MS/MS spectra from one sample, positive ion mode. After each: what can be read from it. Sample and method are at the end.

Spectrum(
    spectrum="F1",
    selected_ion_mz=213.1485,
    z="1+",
    peaks=[(55.0552, 27.6, "C4H7+"), (67.0551, 67.7, "C5H7+"), (69.0707, 32.7, "C5H9+"), (79.0549, 47.8, "C6H7+"), (81.0706, 100.0, "C6H9+"), (91.0550, 36.2, "C7H7+"), (93.0705, 67.2, "C7H9+"), (95.0861, 26.5, "C7H11+"), (107.0859, 47.1, "C8H11+"), (119.0858, 24.8, "C9H11+ (loss of C3H10O3)"), (143.0856, 44.9, "C11H11+ (loss of CH10O3)"), (149.1326, 30.8, "C11H17+ (loss of CH2O2 + H2O)"), (157.1014, 40.2), (171.1170, 36.7)]
)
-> Ion formula C12H21O3+; adduct and structure open. Energy setting: 27.5.
Ranked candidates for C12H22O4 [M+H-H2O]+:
  Dodecanedioic acid, O=C(O)CCCCCCCCCCC(=O)O (0.13)
  something else (0.87)

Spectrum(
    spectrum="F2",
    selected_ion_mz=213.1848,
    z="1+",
    peaks=[(55.0551, 20.5, "C4H7+"), (69.0706, 24.0, "C5H9+"), (71.0500, 15.4, "C4H7O+"), (79.0549, 15.3, "C6H7+"), (81.0705, 35.4, "C6H9+"), (93.0704, 32.0, "C7H9+"), (95.0860, 57.6, "C7H11+"), (99.0809, 34.5, "C6H11O+"), (107.0859, 50.3, "C8H11+"), (111.0809, 19.1, "C7H11O+"), (121.1014, 69.3), (135.1169, 23.4, "C10H15+ (loss of C3H10O2)"), (177.1638, 100.0, "C13H21+ (loss of 2 H2O)"), (195.1744, 15.2, "C13H23O+ (loss of H2O)")]
)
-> Ion formula C13H25O2+; adduct and structure open. Energy setting: 27.5.

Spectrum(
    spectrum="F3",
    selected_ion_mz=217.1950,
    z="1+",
    peaks=[(67.0551, 24.6, "C5H7+"), (81.0705, 22.2, "C6H9+"), (83.0498, 21.0), (95.0861, 46.9, "C7H11+"), (105.0703, 43.3, "C8H9+"), (107.0859, 39.7, "C8H11+"), (109.1015, 48.2, "C8H13+"), (111.0444, 25.9), (119.0858, 41.8, "C9H11+ (loss of C7H14)"), (121.1014, 27.3, "C9H13+ (loss of C7H12)"), (147.1169, 36.9, "C11H15+ (loss of C5H10)"), (155.0703, 36.3), (161.1325, 38.8, "C12H17+ (loss of C4H8)"), (217.1951, 100.0, "precursor")]
)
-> Ion formula C16H25+; adduct and structure open. Energy setting: 27.5.

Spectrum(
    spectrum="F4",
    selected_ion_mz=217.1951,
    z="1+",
    peaks=[(67.0550, 20.7, "C5H7+"), (81.0706, 25.7, "C6H9+"), (93.0705, 24.5, "C7H9+"), (95.0861, 48.5, "C7H11+"), (105.0702, 22.9, "C8H9+"), (107.0859, 35.0, "C8H11+"), (109.1016, 48.2, "C8H13+"), (119.0858, 22.5, "C9H11+ (loss of C7H14)"), (121.1014, 39.2, "C9H13+ (loss of C7H12)"), (133.1013, 20.8, "C10H13+ (loss of C6H12)"), (147.1168, 45.6, "C11H15+ (loss of C5H10)"), (155.0704, 20.7), (161.1326, 39.9, "C12H17+ (loss of C4H8)"), (217.1952, 100.0, "precursor")]
)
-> Ion formula C16H25+; adduct and structure open. Energy setting: 27.5.

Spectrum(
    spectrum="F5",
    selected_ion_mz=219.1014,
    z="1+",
    peaks=[(91.0548, 13.3, "C7H7+"), (129.0701, 43.9, "C10H9+ (loss of C3H6O3)"), (131.0857, 42.9, "C10H11+ (loss of C3H4O3)"), (141.0700, 39.3, "C11H9+ (loss of C2H6O3)"), (157.0649, 25.5, "C11H9O+ (loss of C2H6O2)"), (158.0728, 23.1, "C11H10O+•"), (159.0806, 31.2, "C11H11O+ (loss of C2H4O2)"), (169.0647, 15.3, "C12H9O+ (loss of CH6O2)"), (174.0677, 79.7, "C11H10O2+•"), (175.0756, 14.5, "C11H11O2+ (loss of C2H4O)"), (186.0677, 20.1, "C12H10O2+•"), (189.0911, 96.6, "C12H13O2+ (loss of CH2O)"), (201.0912, 42.7, "C13H13O2+ (loss of H2O)"), (219.1017, 100.0, "precursor")]
)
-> Ion formula C13H15O3+; adduct and structure open. Energy setting: 27.5.

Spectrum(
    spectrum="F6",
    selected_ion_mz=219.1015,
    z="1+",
    peaks=[(91.0548, 18.8, "C7H7+"), (105.0704, 22.8, "C8H9+"), (129.0700, 39.5, "C10H9+ (loss of C3H6O3)"), (131.0857, 45.8, "C10H11+ (loss of C3H4O3)"), (133.1012, 19.4, "C10H13+ (loss of C3H2O3)"), (141.0699, 35.5, "C11H9+ (loss of C2H6O3)"), (157.0647, 17.3, "C11H9O+ (loss of C2H6O2)"), (158.0729, 19.5, "C11H10O+•"), (159.0806, 26.5, "C11H11O+ (loss of C2H4O2)"), (174.0676, 68.2, "C11H10O2+•"), (186.0674, 18.0, "C12H10O2+•"), (189.0910, 91.6, "C12H13O2+ (loss of CH2O)"), (201.0911, 37.4, "C13H13O2+ (loss of H2O)"), (219.1016, 100.0, "precursor")]
)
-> Ion formula C13H15O3+; adduct and structure open. Energy setting: 27.5.

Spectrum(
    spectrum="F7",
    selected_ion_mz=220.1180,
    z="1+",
    peaks=[(57.0708, 6.6, "C4H9+"), (70.0295, 8.1, "C3H4NO+"), (72.0452, 16.6, "C3H6NO+"), (85.0654, 10.7, "C5H9O+"), (90.0556, 100.0, "C3H8NO2+"), (95.0498, 7.0, "C6H7O+"), (98.0241, 17.6, "C4H4NO2+"), (103.0759, 8.9, "C5H11O2+ (*C(O)C(C)(C)CO)"), (116.0346, 14.4, "C4H6NO3+ (*C(=O)NCCC(=O)O)"), (124.0759, 18.5, "C7H10NO+ (loss of C2H8O4)"), (142.0866, 8.6, "C7H12NO2+ (loss of C2H6O3)"), (184.0970, 21.5, "C9H14NO3+ (loss of 2 H2O)"), (202.1075, 28.7, "C9H16NO4+ (loss of H2O)"), (220.1180, 28.4, "precursor")]
)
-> C9H17NO5, seen as [M+H]+. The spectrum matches pantothenic acid, CC(C)(CO)C(O)C(=O)NCCC(=O)O (MSI level 2). Energy setting: 27.5.

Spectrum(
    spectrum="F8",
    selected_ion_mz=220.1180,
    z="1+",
    peaks=[(57.0708, 8.3, "C4H9+"), (67.0550, 6.5, "C5H7+"), (70.0296, 7.7, "C3H4NO+"), (72.0452, 16.8, "C3H6NO+"), (85.0654, 11.2, "C5H9O+"), (90.0556, 100.0, "C3H8NO2+"), (95.0498, 7.5, "C6H7O+"), (98.0242, 17.7, "C4H4NO2+"), (103.0757, 8.2, "C5H11O2+ (*C(O)C(C)(C)CO)"), (116.0345, 14.1, "C4H6NO3+ (*C(=O)NCCC(=O)O)"), (124.0760, 16.1, "C7H10NO+ (loss of C2H8O4)"), (184.0968, 17.7, "C9H14NO3+ (loss of 2 H2O)"), (202.1075, 30.3, "C9H16NO4+ (loss of H2O)"), (220.1180, 27.6, "precursor")]
)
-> C9H17NO5, seen as [M+H]+. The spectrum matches pantothenic acid, CC(C)(CO)C(O)C(=O)NCCC(=O)O (MSI level 2). Energy setting: 27.5.

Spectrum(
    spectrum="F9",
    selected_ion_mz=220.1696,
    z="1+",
    peaks=[(105.0703, 0.7), (118.0655, 9.5, "C8H8N+"), (120.0889, 0.7), (132.0805, 2.1, "C9H10N+ (loss of C5H12O)"), (133.0889, 0.7), (146.0958, 2.4, "C10H12N+ (loss of C4H10O)"), (162.0914, 5.7, "C10H12NO+ (loss of C4H10)"), (175.0709, 0.7), (176.1076, 3.6, "C11H14NO+ (loss of C3H8)"), (176.1435, 25.6, "C12H18N+ (loss of C2H4O)"), (177.1148, 1.1), (190.1227, 2.8, "C12H16NO+ (loss of C2H6)"), (205.1588, 1.8), (220.1696, 100.0, "precursor")]
)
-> Likely formula C14H21NO ([M+H]+, ion C14H22NO+). Energy setting: 27.5.
Ranked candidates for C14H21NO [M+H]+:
  4-(4-butylphenyl)morpholine, CCCCc1ccc(N2CCOCC2)cc1 (0.14)
  4-[4-(2-methylpropyl)phenyl]morpholine, CC(C)Cc1ccc(N2CCOCC2)cc1 (0.05)
  4-[3-(2-methylpropyl)phenyl]morpholine, CC(C)Cc1cccc(N2CCOCC2)c1 (0.04)
  something else (0.77)

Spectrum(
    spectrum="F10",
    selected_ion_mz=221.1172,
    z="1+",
    peaks=[(81.0706, 2.1), (105.0702, 2.3), (117.0701, 5.0, "C9H9+"), (162.0676, 5.6), (175.0756, 2.8), (177.0910, 100.0, "C11H13O2+ (loss of C2H4O)")]
)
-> Ion formula C13H17O3+; adduct and structure open. Energy setting: 27.5.

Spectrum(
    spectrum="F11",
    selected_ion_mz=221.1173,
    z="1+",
    peaks=[(117.0703, 4.6, "C9H9+"), (162.0676, 5.1), (175.0756, 2.7), (177.0911, 100.0, "C11H13O2+ (loss of C2H4O)")]
)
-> Ion formula C13H17O3+; adduct and structure open. Energy setting: 27.5.

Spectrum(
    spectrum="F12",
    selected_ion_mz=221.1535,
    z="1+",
    peaks=[(81.0706, 63.8, "C6H9+"), (95.0861, 60.5, "C7H11+"), (105.0703, 71.5, "C8H9+"), (107.0859, 48.2, "C8H11+"), (109.1015, 46.1, "C8H13+"), (119.0858, 94.4, "C9H11+"), (121.1014, 43.0, "C9H13+"), (133.1013, 100.0, "C10H13+ (loss of C4H8O2)"), (151.1118, 55.5, "C10H15O+ (loss of C4H6O)"), (161.1325, 58.4, "C12H17+ (loss of C2H4O2)"), (165.0911, 65.7, "C10H13O2+ (loss of C4H8)"), (175.1483, 43.6, "C13H19+ (loss of CH2O2)"), (203.1794, 42.2), (221.1537, 87.4, "precursor")]
)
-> Ion formula C14H21O2+; adduct and structure open. Energy setting: 27.5.

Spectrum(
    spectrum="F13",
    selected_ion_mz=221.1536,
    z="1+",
    peaks=[(67.0550, 31.8, "C5H7+"), (69.0343, 64.3, "C4H5O+"), (79.0549, 34.4, "C6H7+"), (81.0706, 95.3, "C6H9+"), (83.0499, 34.6, "C5H7O+"), (95.0861, 41.7, "C7H11+"), (105.0704, 41.8, "C8H9+"), (109.0652, 37.2, "C7H9O+"), (109.1015, 50.1, "C8H13+"), (119.0859, 38.8, "C9H11+"), (121.1014, 35.5, "C9H13+"), (123.0806, 31.4, "C8H11O+ (loss of C6H10O)"), (137.0598, 49.0, "C8H9O2+ (loss of C6H12)"), (221.1536, 100.0, "precursor")]
)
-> Ion formula C14H21O2+; adduct and structure open. Energy setting: 27.5.

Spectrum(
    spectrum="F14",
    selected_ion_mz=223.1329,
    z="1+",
    peaks=[(67.0551, 12.6, "C5H7+"), (69.0343, 18.7, "C4H5O+"), (81.0706, 21.3, "C6H9+"), (87.0447, 29.7), (91.0548, 18.1, "C7H7+"), (93.0704, 23.3, "C7H9+"), (107.0858, 11.8, "C8H11+"), (109.0651, 50.5, "C7H9O+"), (109.1015, 14.0, "C8H13+"), (119.0857, 12.0, "C9H11+"), (121.0650, 51.7, "C8H9O+"), (121.1014, 11.9, "C9H13+"), (137.0961, 100.0, "C9H13O+ (loss of C4H6O2)"), (223.1332, 16.7, "precursor")]
)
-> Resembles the [M+H]+ spectrum of Eremofortin B (CC(C)=C1CC2(C)C(=CC1=O)C1OC1C(O)C2C, m/z 249.1485); the precursor differs by -C2H2. 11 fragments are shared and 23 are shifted. Formula C13H18O3, [M+H]+. Treat the relationship as a lead only. Energy setting: 27.5.

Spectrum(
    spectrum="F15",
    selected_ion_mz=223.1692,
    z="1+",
    peaks=[(67.0550, 38.7, "C5H7+"), (69.0706, 47.1, "C5H9+"), (79.0549, 30.8, "C6H7+"), (81.0705, 73.6, "C6H9+"), (83.0862, 24.3, "C6H11+"), (93.0705, 48.3, "C7H9+"), (95.0861, 85.1, "C7H11+"), (107.0860, 69.6, "C8H11+"), (109.1017, 55.9, "C8H13+"), (121.1014, 93.0, "C9H13+"), (135.1170, 23.9, "C10H15+ (loss of C4H8O2)"), (149.0231, 30.4), (177.1639, 100.0, "C13H21+ (loss of CH2O2)"), (223.1683, 52.9, "precursor")]
)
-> Ion formula C14H23O2+; adduct and structure open. Energy setting: 27.5.

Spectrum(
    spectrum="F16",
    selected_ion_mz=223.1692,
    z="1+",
    peaks=[(93.0704, 13.4, "C7H9+"), (95.0861, 5.8, "C7H11+"), (99.0809, 5.7, "C6H11O+"), (107.0859, 15.4, "C8H11+"), (119.0858, 11.9, "C9H11+"), (121.1014, 26.9, "C9H13+"), (133.1014, 5.6, "C10H13+ (loss of C4H10O2)"), (135.1169, 8.4, "C10H15+ (loss of C4H8O2)"), (145.1013, 6.3, "C11H13+ (loss of C3H10O2)"), (163.1119, 8.9, "C11H15O+ (loss of C3H8O)"), (177.1640, 7.8, "C13H21+ (loss of CH2O2)"), (187.1483, 10.7, "C14H19+ (loss of 2 H2O)"), (205.1586, 10.1, "C14H21O+ (loss of H2O)"), (223.1692, 100.0, "precursor")]
)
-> Ion formula C14H23O2+; adduct and structure open. Energy setting: 27.5.

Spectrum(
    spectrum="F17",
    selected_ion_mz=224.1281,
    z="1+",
    peaks=[(58.0659, 3.8), (79.0550, 6.4, "C6H7+"), (91.0548, 9.4, "C7H7+"), (103.0547, 13.7, "C8H7+"), (105.0704, 37.6, "C8H9+"), (107.0496, 5.3, "C7H7O+"), (118.0655, 14.8, "C8H8N+"), (120.0811, 22.5, "C8H10N+"), (128.0622, 6.7), (131.0494, 4.1, "C9H7O+ (loss of C3H11NO2)"), (160.1122, 100.0, "C11H14N+ (loss of CH2O2 + H2O)"), (178.1227, 87.5, "C11H16NO+ (loss of CH2O2)"), (206.1178, 10.4, "C12H16NO2+ (loss of H2O)"), (224.1283, 29.5, "precursor")]
)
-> Ion formula C12H18NO3+; adduct and structure open. Energy setting: 27.5.

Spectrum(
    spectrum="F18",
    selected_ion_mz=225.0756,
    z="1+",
    peaks=[(55.0551, 23.7, "C4H7+"), (57.0344, 17.0, "C3H5O+"), (67.0551, 21.2, "C5H7+"), (69.0343, 100.0, "C4H5O+"), (81.0706, 15.3, "C6H9+"), (83.0498, 97.6, "C5H7O+"), (85.0291, 32.3, "C4H5O2+"), (95.0497, 23.0, "C6H7O+"), (97.0290, 28.4, "C5H5O2+"), (111.0444, 33.4, "C6H7O2+"), (113.0237, 28.2, "C5H5O3+"), (121.1015, 15.3), (139.0390, 19.0, "C7H7O3+ (loss of C4H6O2)"), (225.0756, 36.5, "precursor")]
)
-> Ion formula C11H13O5+; adduct and structure open. Energy setting: 27.5.

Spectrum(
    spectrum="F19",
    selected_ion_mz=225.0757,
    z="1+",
    peaks=[(55.0551, 19.7, "C4H7+"), (67.0550, 20.8, "C5H7+"), (69.0343, 100.0, "C4H5O+"), (79.0550, 13.8, "C6H7+"), (81.0706, 13.9, "C6H9+"), (83.0498, 97.8, "C5H7O+"), (85.0291, 29.6, "C4H5O2+"), (95.0497, 16.9, "C6H7O+"), (97.0289, 29.6, "C5H5O2+"), (111.0444, 30.2, "C6H7O2+"), (113.0237, 26.5, "C5H5O3+"), (139.0391, 19.8, "C7H7O3+ (loss of C4H6O2)"), (157.0495, 15.1, "C7H9O4+ (loss of C4H4O)"), (225.0749, 30.9, "precursor")]
)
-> Ion formula C11H13O5+; adduct and structure open. Energy setting: 27.5.

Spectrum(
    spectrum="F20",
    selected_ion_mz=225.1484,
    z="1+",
    peaks=[(61.0293, 53.3, "C2H5O2+"), (81.0706, 30.9, "C6H9+"), (105.0703, 39.4, "C8H9+"), (107.0860, 28.6, "C8H11+"), (109.0652, 34.8, "C7H9O+"), (119.0858, 41.8, "C9H11+"), (121.1014, 29.4, "C9H13+"), (137.0962, 37.6, "C9H13O+ (loss of C4H8O2)"), (147.1169, 42.0, "C11H15+ (loss of C2H6O3)"), (149.0961, 36.7, "C10H13O+ (loss of C3H8O2)"), (151.1118, 30.2, "C10H15O+ (loss of C3H6O2)"), (165.1276, 37.6, "C11H17O+ (loss of C2H4O2)"), (207.1382, 28.8, "C13H19O2+ (loss of H2O)"), (225.1484, 100.0, "precursor")]
)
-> Likely formula C13H20O3 ([M+H]+, ion C13H21O3+). Energy setting: 27.5.
Ranked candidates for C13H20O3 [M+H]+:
  CC1=CC(=O)CC(C)(C)C1C=CC(O)CO (0.10)
  something else (0.90)

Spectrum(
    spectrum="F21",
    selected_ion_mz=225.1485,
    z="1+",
    peaks=[(69.0343, 84.8, "C4H5O+"), (69.0707, 80.4, "C5H9+"), (81.0706, 81.6, "C6H9+"), (93.0704, 71.2, "C7H9+"), (105.0703, 100.0, "C8H9+"), (109.0652, 74.5, "C7H9O+"), (119.0858, 87.9, "C9H11+"), (133.1014, 60.7, "C10H13+ (loss of C3H8O3)"), (137.0962, 84.5, "C9H13O+ (loss of C4H8O2)"), (147.1169, 85.3, "C11H15+ (loss of C2H6O3)"), (149.0962, 62.3, "C10H13O+ (loss of C3H8O2)"), (151.1119, 66.8, "C10H15O+ (loss of C3H6O2)"), (189.1276, 58.2, "C13H17O+ (loss of 2 H2O)"), (225.1483, 65.0, "precursor")]
)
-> Likely formula C13H20O3 ([M+H]+, ion C13H21O3+). Energy setting: 27.5.
Ranked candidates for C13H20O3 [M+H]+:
  CC1=CC(=O)CC(C)(C)C1C=CC(O)CO (0.10)
  something else (0.90)

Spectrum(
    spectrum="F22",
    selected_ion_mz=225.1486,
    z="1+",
    peaks=[(71.0500, 14.6, "C4H7O+"), (91.0548, 9.2, "C7H7+"), (93.0705, 17.1, "C7H9+"), (105.0703, 17.7, "C8H9+"), (107.0860, 11.7, "C8H11+"), (109.1016, 17.4, "C8H13+"), (119.0859, 14.5, "C9H11+"), (121.1015, 39.0, "C9H13+"), (137.0963, 24.1, "C9H13O+ (loss of C4H8O2)"), (147.1169, 9.7, "C11H15+ (loss of C2H6O3)"), (149.0962, 100.0, "C10H13O+ (loss of C3H8O2)"), (161.1324, 9.0, "C12H17+ (loss of CH2O2 + H2O)"), (189.1275, 21.0, "C13H17O+ (loss of 2 H2O)"), (207.1380, 10.9, "C13H19O2+ (loss of H2O)")]
)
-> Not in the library, but it fragments like FA 18:4;O offset by -68.0626 = -C5H8. 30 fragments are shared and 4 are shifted. Ion C13H21O3+, neutral C13H20O3. The formula is firmer than the structure. Energy setting: 27.5.

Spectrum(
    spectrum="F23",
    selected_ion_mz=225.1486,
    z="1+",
    peaks=[(71.0500, 14.6, "C4H7O+"), (91.0548, 9.2, "C7H7+"), (93.0705, 17.1, "C7H9+"), (105.0703, 17.7, "C8H9+"), (107.0860, 11.7, "C8H11+"), (109.1016, 17.4, "C8H13+"), (119.0859, 14.5, "C9H11+"), (121.1015, 39.0, "C9H13+"), (137.0963, 24.1, "C9H13O+ (loss of C4H8O2)"), (147.1169, 9.7, "C11H15+ (loss of C2H6O3)"), (149.0962, 100.0, "C10H13O+ (loss of C3H8O2)"), (161.1324, 9.0, "C12H17+ (loss of CH2O2 + H2O)"), (189.1275, 21.0, "C13H17O+ (loss of 2 H2O)"), (207.1380, 10.9, "C13H19O2+ (loss of H2O)")]
)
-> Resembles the [M+H]+ spectrum of FA 18:4;O (m/z 293.2111); the precursor differs by -C5H8. (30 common, 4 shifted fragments) Ion C13H21O3+, neutral C13H20O3. The formula is firmer than the structure. Energy setting: 27.5.

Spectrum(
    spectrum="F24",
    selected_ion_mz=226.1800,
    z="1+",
    peaks=[(58.0660, 5.5, "C3H8N+"), (81.0705, 5.8, "C6H9+"), (84.0451, 2.6), (84.0814, 4.6, "C5H10N+"), (95.0859, 1.9), (123.1170, 5.6, "C9H15+"), (166.1591, 72.4, "C11H20N+ (loss of C2H4O2)"), (226.1801, 100.0, "precursor")]
)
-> Ion formula C13H24NO2+; adduct and structure open. Energy setting: 27.5.
Ranked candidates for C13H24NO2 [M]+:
  CC(=O)OCC1CCC[N+]2(C)CCCCC12 (0.11)
  something else (0.89)

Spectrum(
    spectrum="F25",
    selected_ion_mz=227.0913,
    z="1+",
    peaks=[(73.0292, 24.3, "C3H5O2+"), (93.0704, 24.3, "C7H9+"), (95.0497, 89.6, "C6H7O+"), (121.0651, 27.7, "C8H9O+"), (140.0469, 35.1, "C7H8O3+•"), (148.0518, 20.3, "C9H8O2+•"), (153.0908, 23.1, "C9H13O2+ (loss of C2H2O3)"), (155.0702, 45.9, "C8H11O3+ (loss of C3H4O2)"), (167.0704, 48.5, "C9H11O3+ (loss of C2H4O2)"), (181.0496, 71.4, "C9H9O4+ (loss of C2H6O)"), (194.0577, 21.4, "C10H10O4+•"), (195.0648, 44.5, "C10H11O4+ (loss of CH4O)"), (209.0809, 100.0, "C11H13O4+ (loss of H2O)"), (227.0909, 22.7, "precursor")]
)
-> Likely formula C11H14O5 ([M+H]+, ion C11H15O5+). Energy setting: 27.5.

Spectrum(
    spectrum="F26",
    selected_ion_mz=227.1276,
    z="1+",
    peaks=[(55.0187, 32.7, "C3H3O+"), (69.0707, 18.3, "C5H9+"), (81.0705, 11.3, "C6H9+"), (85.0655, 15.5, "C5H9O+"), (93.0704, 13.4, "C7H9+"), (95.0497, 12.6, "C6H7O+"), (95.0861, 25.7, "C7H11+"), (97.0653, 18.2, "C6H9O+"), (105.0704, 12.0, "C8H9+"), (107.0860, 37.0, "C8H11+"), (123.0807, 14.2, "C8H11O+"), (151.0755, 13.0, "C9H11O2+ (loss of C3H8O2)"), (163.1117, 18.2, "C11H15O+ (loss of CH2O2 + H2O)"), (169.0860, 100.0, "C9H13O3+ (loss of C3H6O)")]
)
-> Likely formula C12H18O4 ([M+H]+, ion C12H19O4+). Energy setting: 27.5.

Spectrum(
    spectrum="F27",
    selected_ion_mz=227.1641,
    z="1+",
    peaks=[(71.0499, 26.8, "C4H7O+"), (93.0705, 25.9, "C7H9+"), (95.0497, 100.0, "C6H7O+"), (95.0860, 20.9, "C7H11+"), (99.0446, 22.2, "C5H7O2+"), (99.0810, 41.7, "C6H11O+"), (107.0859, 23.6, "C8H11+"), (121.1015, 24.5, "C9H13+"), (127.0757, 22.3, "C7H11O2+"), (133.1013, 46.7, "C10H13+ (loss of C3H10O3)"), (153.0910, 30.6, "C9H13O2+ (loss of C4H10O)"), (167.0704, 37.8), (173.1326, 21.8, "C13H17+ (loss of 3 H2O)"), (227.1639, 37.9, "precursor")]
)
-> Likely formula C13H22O3 ([M+H]+, ion C13H23O3+). Energy setting: 27.5.

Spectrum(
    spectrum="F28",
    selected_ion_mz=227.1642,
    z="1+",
    peaks=[(71.0499, 25.7, "C4H7O+"), (93.0704, 31.9, "C7H9+"), (95.0497, 100.0, "C6H7O+"), (97.0654, 37.3, "C6H9O+"), (99.0445, 42.4, "C5H7O2+"), (100.1126, 26.5), (107.0859, 29.9, "C8H11+"), (115.0757, 52.2, "C6H11O2+"), (121.1015, 37.8, "C9H13+"), (133.1013, 49.7, "C10H13+ (loss of C3H10O3)"), (153.0911, 31.2, "C9H13O2+ (loss of C4H10O)"), (167.0707, 54.0), (173.1327, 25.0, "C13H17+ (loss of 3 H2O)"), (209.1530, 31.0)]
)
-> Likely formula C13H22O3 ([M+H]+, ion C13H23O3+). Energy setting: 27.5.

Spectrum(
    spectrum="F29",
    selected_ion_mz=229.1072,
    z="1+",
    peaks=[(55.0551, 34.9, "C4H7+"), (57.0344, 43.8, "C3H5O+"), (67.0550, 22.4, "C5H7+"), (69.0343, 100.0, "C4H5O+"), (71.0499, 26.5, "C4H7O+"), (81.0342, 41.2, "C5H5O+"), (83.0498, 23.4, "C5H7O+"), (85.0290, 63.8, "C4H5O2+"), (85.0654, 35.0, "C5H9O+"), (91.0548, 20.8, "C7H7+"), (97.0290, 39.0, "C5H5O2+"), (99.0446, 17.6, "C5H7O2+"), (127.0392, 39.6, "C6H7O3+"), (129.0548, 21.4, "C6H9O3+")]
)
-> Ion formula C11H17O5+; adduct and structure open. Energy setting: 27.5.

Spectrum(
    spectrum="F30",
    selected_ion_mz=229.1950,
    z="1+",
    peaks=[(67.0551, 16.0, "C5H7+"), (81.0705, 17.0, "C6H9+"), (91.0548, 15.4, "C7H7+"), (95.0861, 17.2, "C7H11+"), (105.0703, 25.6, "C8H9+"), (107.0861, 13.7, "C8H11+"), (109.1017, 14.0, "C8H13+"), (119.0857, 18.4, "C9H11+"), (131.0857, 17.6, "C10H11+ (loss of C7H14)"), (133.1013, 54.0, "C10H13+ (loss of C7H12)"), (145.1012, 17.2, "C11H13+ (loss of C6H12)"), (159.1170, 41.9, "C12H15+ (loss of C5H10)"), (173.1324, 24.5, "C13H17+ (loss of C4H8)"), (229.1951, 100.0, "precursor")]
)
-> Ion formula C17H25+; adduct and structure open. Energy setting: 27.5.

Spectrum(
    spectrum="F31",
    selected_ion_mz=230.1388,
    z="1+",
    peaks=[(94.0657, 12.8, "C6H8N+"), (110.0605, 12.4, "C6H8NO+"), (122.0603, 28.9, "C7H8NO+"), (124.0760, 9.5, "C7H10NO+"), (136.0757, 7.9, "C8H10NO+ (loss of C3H10O3)"), (138.0913, 9.4, "C8H12NO+ (loss of C3H8O3)"), (140.0707, 35.5, "C7H10NO2+ (loss of C4H10O2)"), (147.0443, 8.0), (154.0863, 45.6, "C8H12NO2+ (loss of C3H8O2)"), (163.0389, 18.8), (166.1228, 12.1, "C10H16NO+ (loss of CH2O2 + H2O)"), (194.1177, 24.9, "C11H16NO2+ (loss of 2 H2O)"), (212.1285, 18.1, "C11H18NO3+ (loss of H2O)"), (230.1387, 100.0, "precursor")]
)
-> Ion formula C11H20NO4+; adduct and structure open. Energy setting: 27.5.

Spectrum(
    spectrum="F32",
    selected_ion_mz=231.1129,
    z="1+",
    peaks=[(56.9657, 8.2), (98.9759, 19.4), (118.0655, 9.3, "C8H8N+"), (130.0653, 30.3, "C9H8N+"), (143.0733, 15.6, "C10H9N+•"), (144.0808, 12.2, "C10H10N+ (loss of C3H5NO2)"), (146.0601, 22.2, "C9H8NO+ (loss of C4H7NO)"), (154.0655, 8.2, "C11H8N+ (loss of C2H7NO2)"), (158.0966, 100.0, "C11H12N+ (loss of C2H3NO2)"), (168.0810, 20.6, "C12H10N+ (loss of CH5NO2)"), (175.0753, 7.9), (188.0706, 28.4, "C11H10NO2+ (loss of C2H5N)"), (214.0864, 18.7, "C13H12NO2+ (loss of NH3)"), (231.1122, 11.5, "precursor")]
)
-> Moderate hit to Tetrahydroharman-3-carboxylic acid, c12c([nH]c3ccccc13)C(C)NC(C(=O)O)C2; C13H14N2O2 as [M+H]+. The formula is firmer than the structure. Energy setting: 27.5.

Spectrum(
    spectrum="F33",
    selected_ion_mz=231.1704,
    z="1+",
    peaks=[(55.0551, 10.9, "C4H7+"), (56.9657, 2.8), (72.0816, 100.0, "C4H10N+"), (86.0969, 5.1, "C5H12N+"), (98.9760, 3.2), (115.0547, 2.3), (121.0287, 6.6, "C7H5O2+"), (132.1021, 3.2), (160.0522, 2.0), (171.0441, 2.2), (175.0753, 3.7), (203.0704, 2.8), (231.1708, 2.7, "precursor")]
)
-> Likely formula C11H22N2O3 ([M+H]+, ion C11H23N2O3+). Class: Carboxylic acids and derivatives. Energy setting: 27.5.
Ranked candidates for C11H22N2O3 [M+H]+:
  Valylleucine, CC(C)CC(NC(=O)C(N)C(C)C)C(=O)O (0.08)
  ValylIsoleucine, CCC(C)C(NC(=O)C(N)C(C)C)C(=O)O (0.05)
  something else (0.87)

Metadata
Organism listed for the study: Ilex latifolia
MS platform: Q Exactive
Dataset: Reference metabolome of Ilex latifolia, several tissues, redundant spectra removed
